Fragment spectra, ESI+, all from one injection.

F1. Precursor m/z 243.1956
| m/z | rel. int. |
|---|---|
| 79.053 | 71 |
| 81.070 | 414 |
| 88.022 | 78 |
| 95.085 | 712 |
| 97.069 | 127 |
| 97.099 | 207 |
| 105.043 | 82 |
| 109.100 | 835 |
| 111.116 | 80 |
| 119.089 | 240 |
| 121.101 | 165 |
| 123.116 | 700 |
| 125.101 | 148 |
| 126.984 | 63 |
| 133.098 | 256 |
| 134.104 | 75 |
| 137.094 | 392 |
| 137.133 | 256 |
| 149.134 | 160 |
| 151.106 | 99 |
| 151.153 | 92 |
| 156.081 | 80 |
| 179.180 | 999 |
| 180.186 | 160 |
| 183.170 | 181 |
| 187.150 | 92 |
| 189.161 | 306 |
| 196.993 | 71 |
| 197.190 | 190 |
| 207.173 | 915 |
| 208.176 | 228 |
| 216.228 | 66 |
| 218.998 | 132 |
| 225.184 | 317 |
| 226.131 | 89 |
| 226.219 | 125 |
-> The ion is C14H27O3+. This ion alone may not settle the call. Confidence 0.98. Retention 4.4 min.
Peaks:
79.053 = C6H7+ (loss of C8H20O3)
81.070 = C6H9+ (loss of C8H18O3)
95.085 = C7H11+ (loss of C7H16O3)
109.100 = C8H13+ (loss of C6H14O3)
111.116 = C8H15+ (loss of C6H12O3)
121.101 = C9H13+ (loss of C5H14O3)
123.116 = C9H15+ (loss of C5H12O3)
179.180 = C13H23+ (loss of CH2O2 + H2O)
207.173 = C14H23O+ (loss of 2 H2O)
225.184 = C14H25O2+ (loss of H2O)

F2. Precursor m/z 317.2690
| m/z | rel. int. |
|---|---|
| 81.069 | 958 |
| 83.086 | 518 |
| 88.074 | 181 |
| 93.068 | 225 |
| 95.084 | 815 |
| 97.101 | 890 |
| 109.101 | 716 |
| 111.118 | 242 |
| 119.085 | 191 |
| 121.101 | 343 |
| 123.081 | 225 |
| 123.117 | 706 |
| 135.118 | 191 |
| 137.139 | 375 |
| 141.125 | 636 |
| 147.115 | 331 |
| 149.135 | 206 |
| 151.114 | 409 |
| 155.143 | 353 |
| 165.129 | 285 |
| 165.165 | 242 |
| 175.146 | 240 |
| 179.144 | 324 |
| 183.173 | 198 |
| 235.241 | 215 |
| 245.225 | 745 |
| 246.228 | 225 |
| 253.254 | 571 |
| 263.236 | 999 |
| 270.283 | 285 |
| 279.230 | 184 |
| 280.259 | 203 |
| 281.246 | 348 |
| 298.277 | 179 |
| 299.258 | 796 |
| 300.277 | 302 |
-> The ion is C18H37O4+. Likely class: Fatty Acyls. Confidence 0.99. Retention 4.4 min.
Peaks:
81.069 = C6H9+
97.101 = C7H13+
109.101 = C8H13+
119.085 = C9H11+ (loss of C9H26O4)
121.101 = C9H13+ (loss of C9H24O4)
123.081 = C8H11O+ (loss of C10H26O3)
123.117 = C9H15+ (loss of C9H22O4)
147.115 = C11H15+ (loss of C7H22O4)
155.143 = C10H19O+ (loss of C8H18O3)
183.173 = C12H23O+ (loss of C6H14O3)
235.241 = C17H31+ (loss of CH6O4)
245.225 = C18H29+ (loss of H8O4)
263.236 = C18H31O+ (loss of 3 H2O)
281.246 = C18H33O2+ (loss of 2 H2O)
299.258 = C18H35O3+ (loss of H2O)

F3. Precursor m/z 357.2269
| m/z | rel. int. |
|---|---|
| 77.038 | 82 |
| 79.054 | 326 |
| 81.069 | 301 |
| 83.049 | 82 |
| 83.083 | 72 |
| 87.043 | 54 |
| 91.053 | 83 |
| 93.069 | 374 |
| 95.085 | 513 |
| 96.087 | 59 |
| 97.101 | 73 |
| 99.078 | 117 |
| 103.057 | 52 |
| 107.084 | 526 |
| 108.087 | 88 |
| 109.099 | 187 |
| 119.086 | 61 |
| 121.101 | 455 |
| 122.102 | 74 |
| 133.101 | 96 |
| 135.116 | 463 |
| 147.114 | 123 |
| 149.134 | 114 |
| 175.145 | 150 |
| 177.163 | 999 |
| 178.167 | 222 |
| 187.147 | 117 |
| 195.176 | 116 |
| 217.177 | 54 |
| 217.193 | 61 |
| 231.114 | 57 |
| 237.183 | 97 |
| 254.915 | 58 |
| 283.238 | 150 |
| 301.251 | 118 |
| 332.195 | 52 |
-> C19H33O6+; most likely C19H32O6 as [M+H]+. No structure assigned. Confidence 0.95. Retention 4.5 min.
Peaks:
77.038 = C6H5+
79.054 = C6H7+
81.069 = C6H9+
83.049 = C5H7O+
91.053 = C7H7+
93.069 = C7H9+
95.085 = C7H11+
97.101 = C7H13+
107.084 = C8H11+
121.101 = C9H13+
133.101 = C10H13+
135.116 = C10H15+
177.163 = C13H21+ (loss of C6H12O6)
187.147 = C14H19+ (loss of C5H14O6)

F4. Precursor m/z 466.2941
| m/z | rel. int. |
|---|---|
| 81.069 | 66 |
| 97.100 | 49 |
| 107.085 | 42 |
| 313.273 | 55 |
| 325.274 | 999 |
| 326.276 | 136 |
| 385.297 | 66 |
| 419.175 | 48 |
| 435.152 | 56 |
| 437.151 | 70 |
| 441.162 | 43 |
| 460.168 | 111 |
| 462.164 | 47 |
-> Fragments are those of a lysophosphatidylethanolamine. Mass fits LPE 17:1, C22H44NO7P, as [M+H]+. The chain is known only by its carbons and double bonds. Retention 4.6 min.
Peaks:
81.069 = C6H9+
97.100 = C7H13+
107.085 = C8H11+
313.273 = C19H37O3+ (loss of C3H8NO4P)

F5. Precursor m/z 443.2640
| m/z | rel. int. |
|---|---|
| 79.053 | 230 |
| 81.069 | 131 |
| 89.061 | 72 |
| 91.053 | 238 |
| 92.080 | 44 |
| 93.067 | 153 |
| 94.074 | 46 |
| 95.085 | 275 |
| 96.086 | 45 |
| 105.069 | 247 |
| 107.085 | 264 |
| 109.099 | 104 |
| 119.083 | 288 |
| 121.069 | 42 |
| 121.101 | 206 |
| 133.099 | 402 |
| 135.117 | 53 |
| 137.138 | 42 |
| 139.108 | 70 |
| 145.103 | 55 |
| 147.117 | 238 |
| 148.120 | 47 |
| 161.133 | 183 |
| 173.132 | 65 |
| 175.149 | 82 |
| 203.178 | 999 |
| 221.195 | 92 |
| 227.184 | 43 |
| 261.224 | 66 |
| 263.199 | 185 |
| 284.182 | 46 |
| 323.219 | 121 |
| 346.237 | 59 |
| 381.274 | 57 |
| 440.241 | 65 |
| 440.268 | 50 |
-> C23H39O8+; most likely C23H38O8 as [M+H]+. No structure assigned. Confidence 0.91. Retention 4.7 min.
Peaks:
91.053 = C7H7+
95.085 = C7H11+
105.069 = C8H9+
107.085 = C8H11+
121.101 = C9H13+
135.117 = C10H15+
147.117 = C11H15+
161.133 = C12H17+
173.132 = C13H17+
203.178 = C15H23+
263.199 = C17H27O2+ (loss of C6H12O6)
323.219 = C19H31O4+ (loss of C4H8O4)

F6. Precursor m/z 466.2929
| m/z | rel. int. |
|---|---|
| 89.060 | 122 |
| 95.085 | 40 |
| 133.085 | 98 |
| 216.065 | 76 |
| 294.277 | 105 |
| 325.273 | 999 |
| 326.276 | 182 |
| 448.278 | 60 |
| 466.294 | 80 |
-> Level 3: LPE 17:1 | C22H44NO7P | [M+H]+. Retention 4.7 min.
Peaks:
89.060 = C4H9O2+
95.085 = C7H11+
133.085 = C6H13O3+
325.273 = C20H37O3+ (loss of C2H8NO4P)
466.294 = C22H45NO7P+ (precursor)

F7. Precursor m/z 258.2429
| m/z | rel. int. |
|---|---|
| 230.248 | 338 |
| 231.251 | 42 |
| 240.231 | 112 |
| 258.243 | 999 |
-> C15H32NO2+; most likely C15H31NO2 as [M+H]+. No structure assigned. Confidence 0.95. Retention 4.8 min.
Peaks:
230.248 = C14H32NO+ (loss of CO)
240.231 = C15H30NO+ (loss of H2O)
258.243 = C15H32NO2+ (precursor)

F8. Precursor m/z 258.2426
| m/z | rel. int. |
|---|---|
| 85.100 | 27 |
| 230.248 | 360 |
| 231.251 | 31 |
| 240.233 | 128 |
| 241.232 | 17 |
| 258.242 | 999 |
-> Unassigned. Retention 4.8 min.

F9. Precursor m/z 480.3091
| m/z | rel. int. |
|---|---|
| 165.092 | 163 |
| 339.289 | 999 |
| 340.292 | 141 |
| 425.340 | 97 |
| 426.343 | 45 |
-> lysophosphatidylethanolamine; LPE 18:1; C23H46NO7P; [M+H]+. Retention 4.9 min.

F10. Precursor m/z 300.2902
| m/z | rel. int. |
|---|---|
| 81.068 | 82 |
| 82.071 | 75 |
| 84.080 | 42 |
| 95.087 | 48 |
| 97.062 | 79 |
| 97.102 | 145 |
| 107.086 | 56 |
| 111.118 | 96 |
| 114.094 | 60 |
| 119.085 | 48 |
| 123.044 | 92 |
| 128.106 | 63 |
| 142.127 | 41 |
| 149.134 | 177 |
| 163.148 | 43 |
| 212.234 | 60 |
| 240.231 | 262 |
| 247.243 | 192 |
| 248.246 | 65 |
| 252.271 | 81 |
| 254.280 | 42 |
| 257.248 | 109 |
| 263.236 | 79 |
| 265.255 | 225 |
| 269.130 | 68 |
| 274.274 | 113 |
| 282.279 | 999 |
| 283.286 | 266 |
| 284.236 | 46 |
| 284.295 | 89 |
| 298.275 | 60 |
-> The ion is C18H38NO2+. Confidence 1.00. Retention 4.9 min.
Peaks:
84.080 = C5H10N+
119.085 = C9H11+ (loss of C9H27NO2)
128.106 = C7H14NO+ (loss of C11H24O)
163.148 = C12H19+ (loss of C6H19NO2)
240.231 = C15H30NO+ (loss of C3H8O)
282.279 = C18H36NO+ (loss of H2O)

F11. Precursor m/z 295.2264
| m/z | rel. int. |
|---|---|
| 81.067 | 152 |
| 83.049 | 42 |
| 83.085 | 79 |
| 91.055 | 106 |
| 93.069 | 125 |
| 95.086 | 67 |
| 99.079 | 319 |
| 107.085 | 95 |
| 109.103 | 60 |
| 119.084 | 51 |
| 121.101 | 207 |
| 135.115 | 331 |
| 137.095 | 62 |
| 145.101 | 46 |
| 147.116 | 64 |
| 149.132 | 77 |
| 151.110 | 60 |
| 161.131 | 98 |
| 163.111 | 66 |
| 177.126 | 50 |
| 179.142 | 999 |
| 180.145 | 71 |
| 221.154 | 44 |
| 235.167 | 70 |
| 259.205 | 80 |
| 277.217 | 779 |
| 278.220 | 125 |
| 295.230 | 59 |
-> C18H30O3, seen as [M+H]+: FA 18:3;O. Only the carbons, unsaturation and extra oxygens of the chain are known. Compound class: fatty acid. Retention 4.9 min.
Peaks:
83.085 = C6H11+
93.069 = C7H9+
95.086 = C7H11+
99.079 = C6H11O+ (loss of C12H20O2)
107.085 = C8H11+ (loss of C10H20O3)
121.101 = C9H13+ (loss of C9H18O3)
135.115 = C10H15+ (loss of C8H16O3)
137.095 = C9H13O+ (loss of C9H18O2)
145.101 = C11H13+ (loss of C7H18O3)
147.116 = C11H15+ (loss of C7H16O3)
149.132 = C11H17+ (loss of C7H14O3)
161.131 = C12H17+ (loss of C6H14O3)
163.111 = C11H15O+ (loss of C7H16O2)
179.142 = C12H19O+ (loss of C6H12O2)
259.205 = C18H27O+ (loss of 2 H2O)

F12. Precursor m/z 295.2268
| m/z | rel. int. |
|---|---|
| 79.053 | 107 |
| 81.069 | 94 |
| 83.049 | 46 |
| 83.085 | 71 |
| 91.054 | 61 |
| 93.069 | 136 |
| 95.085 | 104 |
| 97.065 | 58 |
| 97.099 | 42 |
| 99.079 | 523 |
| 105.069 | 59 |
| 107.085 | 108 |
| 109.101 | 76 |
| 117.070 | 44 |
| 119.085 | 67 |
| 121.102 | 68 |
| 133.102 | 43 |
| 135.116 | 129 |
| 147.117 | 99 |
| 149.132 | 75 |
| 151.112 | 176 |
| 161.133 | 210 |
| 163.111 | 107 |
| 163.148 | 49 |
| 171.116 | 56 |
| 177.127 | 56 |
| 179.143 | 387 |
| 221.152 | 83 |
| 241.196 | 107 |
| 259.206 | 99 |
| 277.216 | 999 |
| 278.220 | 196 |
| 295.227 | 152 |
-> FA 18:3;O, C18H30O3, [M+H]+ (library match). Compound class: fatty acid. Retention 5.0 min.
Peaks:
79.053 = C6H7+
81.069 = C6H9+
83.085 = C6H11+
91.054 = C7H7+
93.069 = C7H9+
95.085 = C7H11+
97.065 = C6H9O+ (loss of C12H22O2)
99.079 = C6H11O+ (loss of C12H20O2)
105.069 = C8H9+ (loss of C10H22O3)
107.085 = C8H11+ (loss of C10H20O3)
109.101 = C8H13+ (loss of C10H18O3)
119.085 = C9H11+ (loss of C9H20O3)
121.102 = C9H13+ (loss of C9H18O3)
135.116 = C10H15+ (loss of C8H16O3)
149.132 = C11H17+ (loss of C7H14O3)
151.112 = C10H15O+ (loss of C8H16O2)
163.111 = C11H15O+ (loss of C7H16O2)
163.148 = C12H19+ (loss of C6H12O3)
177.127 = C12H17O+ (loss of C6H14O2)
179.143 = C12H19O+ (loss of C6H12O2)
221.152 = C14H21O2+ (loss of C4H10O)
277.216 = C18H29O2+ (loss of H2O)
295.227 = C18H31O3+ (precursor)

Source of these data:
Species: Homo sapiens
Acquired on: maXis
Sample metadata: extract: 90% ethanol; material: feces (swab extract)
Title: AMG 500 09202016
